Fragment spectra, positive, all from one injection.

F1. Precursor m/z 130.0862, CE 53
56.0498/3282 <C3H6N+ (C3H6O2 lost)>|57.0701/3784 <C4H9+ (C2H3NO2 lost)>|74.0965/5340 <C4H12N+ (C2O2 lost)>|
83.9494/2199|84.0448/9797 <C4H6NO+ (C2H6O lost)>|84.0811/10000 <C5H10N+ (CH2O2 lost)>|
122.9310/1966
Assignment: Likely formula C6H11NO2 ([M+H]+, ion C6H12NO2+). Class: Carboxylic acids and derivatives. Confidence 0.94. Retention 12.4 min.

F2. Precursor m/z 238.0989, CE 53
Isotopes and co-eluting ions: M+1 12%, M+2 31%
89.0388/1071 <C7H5+>|115.0546/773 <C9H7+>|116.0626/748|
125.0157/10000 <C7H6Cl+ chlorobenzyl>|128.0625/1069 <C10H8+•>|129.0703/627 <C10H9+>|
163.0312/470 <C10H8Cl+ (C3H9NO lost)>|179.0630/799|220.0896/810|
238.1000/1896 <C13H17ClNO+ (precursor)>
Assignment: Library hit: Ketamine; C13H16ClNO; [M+H]+; CNC1(c2ccccc2Cl)CCCCC1=O. Retention 12.2 min.

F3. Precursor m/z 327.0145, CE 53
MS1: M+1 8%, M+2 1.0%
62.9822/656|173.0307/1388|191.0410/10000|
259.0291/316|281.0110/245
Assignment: Not annotated. Retention 11.9 min.

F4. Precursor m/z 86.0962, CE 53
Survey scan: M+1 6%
56.0500/3354 <C3H6N+ (C2H6 lost)>|57.0579/1750|58.0657/3423 <C3H8N+ (C2H4 lost)>|
69.0700/1510 <C5H9+ (NH3 lost)>|71.0733/5264|78.0136/922|
86.0966/10000 <C5H12N+ (precursor)>
Assignment: Composition C5H12N+; not identified further. Confidence 1.00. Retention 12.4 min.

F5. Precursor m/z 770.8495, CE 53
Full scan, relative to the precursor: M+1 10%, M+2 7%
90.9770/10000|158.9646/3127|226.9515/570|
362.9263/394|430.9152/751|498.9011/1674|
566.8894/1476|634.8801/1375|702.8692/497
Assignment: Unknown. Retention 11.9 min.

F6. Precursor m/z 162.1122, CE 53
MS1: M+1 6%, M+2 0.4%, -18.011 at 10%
57.0340/1035 <C3H5O+>|58.0656/2024 <C3H8N+>|59.0734/1127|
60.0813/4961 <C3H10N+>|73.0729/193|85.0287/2625 <C4H5O2+ (C3H11NO lost)>|
102.0918/2102 <C5H12NO+ (C2H4O2 lost)>|103.0394/4275 <C4H7O3+ (C3H9N lost)>|162.1130/10000 <C7H16NO3+ (precursor)>
Assignment: Composition C7H16NO3+; not identified further. Class: Organonitrogen compounds. Confidence 1.00. Retention 12.1 min.

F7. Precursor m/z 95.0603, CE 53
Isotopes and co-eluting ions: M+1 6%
54.0344/10000 <C3H4N+ (C2H3N lost)>|55.0422/226|80.0546/207|
95.0609/254 <C5H7N2+ (precursor)>
Assignment: Composition C5H7N2+; not identified further. Confidence 0.96. Retention 12.4 min.

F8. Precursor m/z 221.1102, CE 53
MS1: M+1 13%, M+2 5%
71.9906/1953 <C2H2NS+>|73.0109/956 <C3H5S+>|74.0603/851|
79.0545/823 <C6H7+>|90.0376/3921 <C3H8NS+>|103.0546/867 <C8H7+>|
105.0702/1997 <C8H9+>|120.0811/1849 <C8H10N+>|164.0533/1366 <C9H10NS+ (C3H7N lost)>|
221.1114/10000 <C12H17N2S+ (precursor)>
Assignment: Xylazine, Cc1cccc(C)c1NC1=NCCCS1 or a close isomer (C12H16N2S, [M+H]+). Class: Benzene and substituted derivatives. Confidence 0.95. Retention 12.4 min.
Ranked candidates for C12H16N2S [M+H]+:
Xylazine, Cc1cccc(C)c1NC1=NCCCS1: 50%
not listed: 50%

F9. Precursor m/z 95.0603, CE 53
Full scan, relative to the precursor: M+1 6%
54.0344/10000 <C3H4N+ (C2H3N lost)>|55.0421/438|91.9529/259|
95.0607/262 <C5H7N2+ (precursor)>
Assignment: Composition C5H7N2+; not identified further. Confidence 1.00. Retention 12.0 min.

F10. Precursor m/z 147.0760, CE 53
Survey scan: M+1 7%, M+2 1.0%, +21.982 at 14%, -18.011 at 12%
56.0500/2056 <C3H6N+ (C2H5NO3 lost)>|60.0448/10000 <C2H6NO+ (C3H5NO2 lost)>|64.9276/5576|
84.0447/9497 <C4H6NO+ (CH5NO2 lost)>|88.0396/1274 <C3H6NO2+ (C2H5NO lost)>|91.9488/220|
101.0713/248|106.0502/2124 <C3H8NO3+ (C2H3N lost)>|123.9648/2289|
130.0503/2910 <C5H8NO3+ (NH3 lost)>
Assignment: Composition C5H11N2O3+; not identified further. Class: Carboxylic acids and derivatives. Confidence 1.00. Retention 12.3 min.

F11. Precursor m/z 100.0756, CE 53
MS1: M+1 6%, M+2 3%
56.0500/6196 <C3H6N+ (C2H4O lost)>|58.0291/887 <C2H4NO+ (C3H6 lost)>|59.0325/329|
60.0449/1962 <C2H6NO+ (C3H4 lost)>|60.0561/760|84.0447/10000 <C4H6NO+ (CH4 lost)>|
85.9514/353
Assignment: Composition C5H10NO+; not identified further. Confidence 0.99. Retention 12.1 min.

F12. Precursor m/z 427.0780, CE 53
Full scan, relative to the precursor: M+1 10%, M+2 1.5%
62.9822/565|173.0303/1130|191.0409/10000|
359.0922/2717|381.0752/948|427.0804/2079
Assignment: Not annotated. Retention 12.0 min.

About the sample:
Sample origin: Rattus norvegicus
Mass spectrometer: Thermo Q Exactive Orbitrap
Study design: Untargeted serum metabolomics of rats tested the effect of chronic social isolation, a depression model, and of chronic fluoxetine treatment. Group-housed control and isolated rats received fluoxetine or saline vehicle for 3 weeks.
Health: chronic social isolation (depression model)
Treatment: vehicle (saline)
Time: 3 weeks treatment
Material: serum
Sample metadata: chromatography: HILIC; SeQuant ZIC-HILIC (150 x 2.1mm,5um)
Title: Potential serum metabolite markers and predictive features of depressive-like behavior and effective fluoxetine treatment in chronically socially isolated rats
